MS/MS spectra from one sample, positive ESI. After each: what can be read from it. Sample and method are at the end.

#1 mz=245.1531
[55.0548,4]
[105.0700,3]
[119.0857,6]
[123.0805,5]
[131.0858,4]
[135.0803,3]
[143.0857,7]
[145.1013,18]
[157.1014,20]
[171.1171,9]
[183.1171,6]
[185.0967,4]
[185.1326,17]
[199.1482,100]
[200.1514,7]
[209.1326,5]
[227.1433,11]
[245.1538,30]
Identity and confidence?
The ion is C16H21O2+. Eluted at 326 s.
Peak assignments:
- 119.0857 C9H11+
- 123.0805 C8H11O+
- 131.0858 C10H11+
- 143.0857 C11H11+
- 145.1013 C11H13+
- 157.1014 C12H13+
- 171.1171 C13H15+
- 183.1171 C14H15+
- 185.0967 C13H13O+
- 185.1326 C14H17+
- 199.1482 C15H19+
- 209.1326 C16H17+
- 227.1433 C16H19O+
- 245.1538 C16H21O2+ (precursor)

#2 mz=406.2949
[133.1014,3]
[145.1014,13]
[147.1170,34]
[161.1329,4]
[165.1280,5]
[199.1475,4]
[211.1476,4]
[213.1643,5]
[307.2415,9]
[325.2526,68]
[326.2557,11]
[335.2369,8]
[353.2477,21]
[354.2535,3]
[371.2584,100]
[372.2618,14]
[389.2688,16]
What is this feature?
The ion is C24H40NO4+. Likely class: Steroids and steroid derivatives. Eluted at 329 s.
Peak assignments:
- 145.1014 C11H13+
- 147.1170 C11H15+
- 161.1329 C12H17+
- 165.1280 C11H17O+
- 211.1476 C16H19+
- 213.1643 C16H21+
- 307.2415 C23H31+
- 325.2526 C23H33O+
- 335.2369 C24H31O+
- 353.2477 C24H33O2+
- 371.2584 C24H35O3+
- 389.2688 C24H37O4+

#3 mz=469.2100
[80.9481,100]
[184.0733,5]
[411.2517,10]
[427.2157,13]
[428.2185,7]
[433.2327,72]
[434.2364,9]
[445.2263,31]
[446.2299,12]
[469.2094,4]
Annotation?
Unknown. Eluted at 330 s.

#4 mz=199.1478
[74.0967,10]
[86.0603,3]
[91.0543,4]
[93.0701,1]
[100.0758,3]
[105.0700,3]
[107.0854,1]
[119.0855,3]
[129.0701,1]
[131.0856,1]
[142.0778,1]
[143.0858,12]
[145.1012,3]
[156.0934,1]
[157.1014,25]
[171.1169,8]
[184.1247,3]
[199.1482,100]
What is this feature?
The ion is C15H19+. Eluted at 330 s.
Peak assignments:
- 91.0543 C7H7+
- 93.0701 C7H9+
- 105.0700 C8H9+
- 107.0854 C8H11+
- 119.0855 C9H11+
- 129.0701 C10H9+
- 131.0856 C10H11+
- 143.0858 C11H11+
- 145.1012 C11H13+
- 157.1014 C12H13+
- 171.1169 C13H15+
- 184.1247 C14H16+•
- 199.1482 C15H19+ (precursor)

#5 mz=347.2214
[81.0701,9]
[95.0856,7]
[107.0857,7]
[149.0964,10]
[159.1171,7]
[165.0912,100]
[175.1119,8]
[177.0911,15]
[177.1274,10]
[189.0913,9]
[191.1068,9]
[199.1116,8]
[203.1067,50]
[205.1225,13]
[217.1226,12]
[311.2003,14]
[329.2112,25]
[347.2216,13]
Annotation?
Likely formula C21H30O4 ([M+H]+, ion C21H31O4+). Eluted at 330 s.
Structure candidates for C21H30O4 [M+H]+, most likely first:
- Cc1c(C)c2c(c(C)c1O)C=CC(C)(CCCC(C)CCC(=O)O)O2 (in silico), p=0.13
- something else, p=0.87
Peak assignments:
- 81.0701 C6H9+
- 95.0856 C7H11+
- 107.0857 C8H11+
- 149.0964 C10H13O+
- 159.1171 C12H15+
- 165.0912 C10H13O2+
- 175.1119 C12H15O+
- 177.0911 C11H13O2+
- 177.1274 C12H17O+
- 189.0913 C12H13O2+
- 191.1068 C12H15O2+
- 199.1116 C14H15O+
- 203.1067 C13H15O2+
- 205.1225 C13H17O2+
- 217.1226 C14H17O2+
- 311.2003 C21H27O2+
- 329.2112 C21H29O3+
- 347.2216 C21H31O4+ (precursor)

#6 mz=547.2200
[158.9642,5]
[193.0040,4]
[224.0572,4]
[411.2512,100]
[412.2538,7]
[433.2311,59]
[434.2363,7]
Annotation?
Not annotated. Eluted at 332 s.

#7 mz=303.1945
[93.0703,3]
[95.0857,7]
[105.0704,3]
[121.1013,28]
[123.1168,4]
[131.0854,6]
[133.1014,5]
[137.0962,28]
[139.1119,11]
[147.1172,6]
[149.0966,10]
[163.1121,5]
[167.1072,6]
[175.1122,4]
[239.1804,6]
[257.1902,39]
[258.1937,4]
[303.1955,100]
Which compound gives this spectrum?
Likely formula C19H26O3 ([M+H]+, ion C19H27O3+). Likely class: Prenol lipids. Eluted at 332 s.
Structure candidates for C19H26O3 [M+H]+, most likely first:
- CC1(C(=O)O)CCCC2(C)C3=CCC4CC3(CCC12)CC4=O, p=0.12
- CC12CCCC3(COC1=O)C1CCC4CC1(CCC23)CC4=O, p=0.10
- CC12CCCC3(OC1=O)C2CCC12CC(=O)C(CCC13C)C2, p=0.05
- something else, p=0.73
Peak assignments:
- 93.0703 C7H9+
- 95.0857 C7H11+
- 105.0704 C8H9+
- 121.1013 C9H13+
- 123.1168 C9H15+
- 131.0854 C10H11+
- 133.1014 C10H13+
- 137.0962 C9H13O+
- 139.1119 C9H15O+
- 147.1172 C11H15+
- 149.0966 C10H13O+
- 163.1121 C11H15O+
- 167.1072 C10H15O2+
- 175.1122 C12H15O+
- 239.1804 C18H23+
- 257.1902 C18H25O+
- 303.1955 C19H27O3+ (precursor)

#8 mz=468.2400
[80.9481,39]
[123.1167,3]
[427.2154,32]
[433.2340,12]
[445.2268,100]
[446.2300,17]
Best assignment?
Not annotated. Eluted at 333 s.

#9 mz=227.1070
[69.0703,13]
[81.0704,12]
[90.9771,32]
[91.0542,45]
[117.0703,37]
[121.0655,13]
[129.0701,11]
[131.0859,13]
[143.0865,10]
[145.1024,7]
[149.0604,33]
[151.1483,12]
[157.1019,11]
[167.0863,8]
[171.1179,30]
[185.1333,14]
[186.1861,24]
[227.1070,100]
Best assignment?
The ion is C15H15O2+. Eluted at 333 s.
Structure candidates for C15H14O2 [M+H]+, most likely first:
- Pinosylvin methyl ether, COc1cc(O)cc(C=Cc2ccccc2)c1, p=0.59
- something else, p=0.41
Peak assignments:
- 69.0703 C5H9+
- 81.0704 C6H9+
- 91.0542 C7H7+
- 117.0703 C9H9+
- 121.0655 C8H9O+
- 129.0701 C10H9+
- 131.0859 C10H11+
- 143.0865 C11H11+
- 149.0604 C9H9O2+
- 157.1019 C12H13+
- 167.0863 C13H11+
- 171.1179 C13H15+
- 227.1070 C15H15O2+ (precursor)

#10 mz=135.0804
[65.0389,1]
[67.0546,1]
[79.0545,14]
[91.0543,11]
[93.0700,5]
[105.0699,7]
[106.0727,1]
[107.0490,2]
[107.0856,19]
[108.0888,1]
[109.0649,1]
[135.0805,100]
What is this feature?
The ion is C9H11O+. Eluted at 334 s.
Peak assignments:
- 79.0545 C6H7+
- 91.0543 C7H7+
- 93.0700 C7H9+
- 105.0699 C8H9+
- 107.0490 C7H7O+
- 107.0856 C8H11+
- 109.0649 C7H9O+
- 135.0805 C9H11O+ (precursor)

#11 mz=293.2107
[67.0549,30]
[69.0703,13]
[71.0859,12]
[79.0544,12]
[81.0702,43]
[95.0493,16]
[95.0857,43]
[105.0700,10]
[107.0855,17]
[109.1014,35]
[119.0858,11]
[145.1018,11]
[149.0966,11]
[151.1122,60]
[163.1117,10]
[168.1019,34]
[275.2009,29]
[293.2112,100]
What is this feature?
The ion is C18H29O3+. Eluted at 335 s.
Peak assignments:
- 67.0549 C5H7+
- 69.0703 C5H9+
- 71.0859 C5H11+
- 79.0544 C6H7+
- 81.0702 C6H9+
- 95.0493 C6H7O+
- 95.0857 C7H11+
- 105.0700 C8H9+
- 107.0855 C8H11+
- 109.1014 C8H13+
- 119.0858 C9H11+
- 145.1018 C11H13+
- 149.0966 C10H13O+
- 151.1122 C10H15O+
- 163.1117 C11H15O+
- 275.2009 C18H27O2+
- 293.2112 C18H29O3+ (precursor)

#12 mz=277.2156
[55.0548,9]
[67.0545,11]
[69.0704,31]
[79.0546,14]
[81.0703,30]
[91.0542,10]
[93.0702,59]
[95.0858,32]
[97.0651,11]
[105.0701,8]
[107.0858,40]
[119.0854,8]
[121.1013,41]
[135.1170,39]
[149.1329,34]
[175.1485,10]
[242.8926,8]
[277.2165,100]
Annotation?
The ion is C18H29O2+. Likely class: Fatty Acyls. Eluted at 336 s.
Peak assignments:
- 55.0548 C4H7+
- 67.0545 C5H7+
- 69.0704 C5H9+
- 79.0546 C6H7+
- 81.0703 C6H9+
- 91.0542 C7H7+
- 93.0702 C7H9+
- 95.0858 C7H11+
- 97.0651 C6H9O+
- 105.0701 C8H9+
- 107.0858 C8H11+
- 119.0854 C9H11+
- 121.1013 C9H13+
- 135.1170 C10H15+
- 149.1329 C11H17+
- 175.1485 C13H19+
- 277.2165 C18H29O2+ (precursor)

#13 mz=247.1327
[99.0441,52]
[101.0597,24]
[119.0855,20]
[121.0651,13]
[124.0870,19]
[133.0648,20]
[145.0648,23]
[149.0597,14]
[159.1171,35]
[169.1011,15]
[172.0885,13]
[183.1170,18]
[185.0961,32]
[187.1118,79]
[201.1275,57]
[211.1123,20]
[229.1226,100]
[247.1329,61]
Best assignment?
The ion is C15H19O3+. Eluted at 337 s.
Peak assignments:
- 99.0441 C5H7O2+
- 101.0597 C5H9O2+
- 119.0855 C9H11+
- 121.0651 C8H9O+
- 133.0648 C9H9O+
- 145.0648 C10H9O+
- 149.0597 C9H9O2+
- 159.1171 C12H15+
- 169.1011 C13H13+
- 172.0885 C12H12O+•
- 183.1170 C14H15+
- 185.0961 C13H13O+
- 187.1118 C13H15O+
- 201.1275 C14H17O+
- 211.1123 C15H15O+
- 229.1226 C15H17O2+
- 247.1329 C15H19O3+ (precursor)

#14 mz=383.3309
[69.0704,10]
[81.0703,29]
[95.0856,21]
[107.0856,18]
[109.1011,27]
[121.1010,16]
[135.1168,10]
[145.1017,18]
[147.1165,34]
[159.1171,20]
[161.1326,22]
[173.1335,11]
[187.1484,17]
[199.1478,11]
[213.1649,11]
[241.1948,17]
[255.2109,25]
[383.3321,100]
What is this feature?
The ion is C27H43O+. Likely class: Steroids and steroid derivatives. Eluted at 337 s.
Peak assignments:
- 69.0704 C5H9+
- 81.0703 C6H9+
- 95.0856 C7H11+
- 107.0856 C8H11+
- 109.1011 C8H13+
- 121.1010 C9H13+
- 135.1168 C10H15+
- 145.1017 C11H13+
- 147.1165 C11H15+
- 159.1171 C12H15+
- 161.1326 C12H17+
- 173.1335 C13H17+
- 187.1484 C14H19+
- 199.1478 C15H19+
- 213.1649 C16H21+
- 241.1948 C18H25+
- 255.2109 C19H27+
- 383.3321 C27H43O+ (precursor)

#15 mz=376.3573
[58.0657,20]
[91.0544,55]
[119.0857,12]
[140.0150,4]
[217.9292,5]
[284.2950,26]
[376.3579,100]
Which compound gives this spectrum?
Likely formula C25H46NO ([M]+, ion C25H46NO+). Likely class: Benzene and substituted derivatives. Eluted at 339 s.
Structure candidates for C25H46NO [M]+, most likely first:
- C[N+](C)(CCCCCCCCCCCCCCCCO)Cc1ccccc1 (in silico), p=0.18
- something else, p=0.82
Peak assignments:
- 58.0657 C3H8N+
- 91.0544 C7H7+
- 119.0857 C9H11+
- 284.2950 C18H38NO+
- 376.3579 C25H46NO+ (precursor)

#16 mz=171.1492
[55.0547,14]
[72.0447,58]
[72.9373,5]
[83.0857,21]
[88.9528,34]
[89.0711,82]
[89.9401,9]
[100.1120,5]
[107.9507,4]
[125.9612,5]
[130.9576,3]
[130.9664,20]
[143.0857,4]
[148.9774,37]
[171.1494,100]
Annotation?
The ion is C9H19N2O+. Eluted at 339 s.
Structure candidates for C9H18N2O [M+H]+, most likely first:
- 3-Cyclohexyl-1,1-dimethylurea, CN(C)C(=O)NC1CCCCC1, p=0.37
- something else, p=0.63
Peak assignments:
- 55.0547 C4H7+
- 72.0447 C3H6NO+
- 83.0857 C6H11+
- 89.0711 C3H9N2O+
- 100.1120 C6H14N+
- 171.1494 C9H19N2O+ (precursor)

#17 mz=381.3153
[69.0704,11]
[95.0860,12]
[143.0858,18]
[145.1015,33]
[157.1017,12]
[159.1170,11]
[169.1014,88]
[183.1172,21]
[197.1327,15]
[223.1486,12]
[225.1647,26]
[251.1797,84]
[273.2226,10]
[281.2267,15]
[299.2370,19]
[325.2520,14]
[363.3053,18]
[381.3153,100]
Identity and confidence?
The ion is C27H41O+. Eluted at 340 s.
Peak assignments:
- 69.0704 C5H9+
- 95.0860 C7H11+
- 143.0858 C11H11+
- 145.1015 C11H13+
- 157.1017 C12H13+
- 159.1170 C12H15+
- 169.1014 C13H13+
- 183.1172 C14H15+
- 197.1327 C15H17+
- 223.1486 C17H19+
- 225.1647 C17H21+
- 251.1797 C19H23+
- 273.2226 C19H29O+
- 281.2267 C21H29+
- 299.2370 C21H31O+
- 325.2520 C23H33O+
- 363.3053 C27H39+
- 381.3153 C27H41O+ (precursor)

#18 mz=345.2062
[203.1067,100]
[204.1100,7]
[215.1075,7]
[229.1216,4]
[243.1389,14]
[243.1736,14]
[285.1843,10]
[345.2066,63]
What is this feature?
Likely formula C21H28O4 ([M+H]+, ion C21H29O4+). Likely class: Prenol lipids. Eluted at 342 s.
Structure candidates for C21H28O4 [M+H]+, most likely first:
- COC(=O)C1(C)CCCC2(C)c3cc(O)c(C(C)C)cc3C(=O)CC12, p=0.13
- COC(=O)C1(C)CCCC2(C)c3cc(OC)c(C(C)=O)cc3CCC12, p=0.10
- COC(=O)C1(C)CCCC2(C)c3ccc(C(C)C)cc3OC(=O)CC12, p=0.05
- something else, p=0.72
Peak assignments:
- 203.1067 C13H15O2+
- 215.1075 C14H15O2+
- 243.1389 C16H19O2+
- 243.1736 C17H23O+
- 285.1843 C19H25O2+
- 345.2066 C21H29O4+ (precursor)

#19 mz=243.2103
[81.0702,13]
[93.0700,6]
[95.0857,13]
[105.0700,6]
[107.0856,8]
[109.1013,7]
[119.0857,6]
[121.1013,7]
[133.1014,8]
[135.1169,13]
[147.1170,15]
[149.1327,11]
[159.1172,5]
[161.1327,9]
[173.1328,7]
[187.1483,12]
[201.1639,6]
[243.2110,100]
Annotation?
The ion is C18H27+. Eluted at 343 s.
Peak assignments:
- 81.0702 C6H9+
- 93.0700 C7H9+
- 95.0857 C7H11+
- 105.0700 C8H9+
- 107.0856 C8H11+
- 109.1013 C8H13+
- 119.0857 C9H11+
- 121.1013 C9H13+
- 133.1014 C10H13+
- 135.1169 C10H15+
- 147.1170 C11H15+
- 149.1327 C11H17+
- 159.1172 C12H15+
- 161.1327 C12H17+
- 173.1328 C13H17+
- 187.1483 C14H19+
- 201.1639 C15H21+
- 243.2110 C18H27+ (precursor)

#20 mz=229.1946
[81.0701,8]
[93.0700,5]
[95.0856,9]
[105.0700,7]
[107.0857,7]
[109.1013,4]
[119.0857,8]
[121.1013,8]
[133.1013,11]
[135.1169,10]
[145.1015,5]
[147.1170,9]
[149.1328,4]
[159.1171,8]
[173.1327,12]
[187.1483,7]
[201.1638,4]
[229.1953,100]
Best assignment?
The ion is C17H25+. Eluted at 344 s.
Peak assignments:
- 81.0701 C6H9+
- 93.0700 C7H9+
- 95.0856 C7H11+
- 105.0700 C8H9+
- 107.0857 C8H11+
- 109.1013 C8H13+
- 119.0857 C9H11+
- 121.1013 C9H13+
- 133.1013 C10H13+
- 135.1169 C10H15+
- 145.1015 C11H13+
- 147.1170 C11H15+
- 149.1328 C11H17+
- 159.1171 C12H15+
- 173.1327 C13H17+
- 187.1483 C14H19+
- 201.1638 C15H21+
- 229.1953 C17H25+ (precursor)

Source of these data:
Sample origin: Rattus norvegicus
MS platform: Q Exactive
Preparation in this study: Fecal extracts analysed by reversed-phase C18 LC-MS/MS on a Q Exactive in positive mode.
Run details: material: feces; treatment: prebiotic diet; setting: chronic disruption of rhythms
Study: ONR Primary - Rat - fecal
Keywords: ONR, Stool, metabolomics, sleep, GNPS
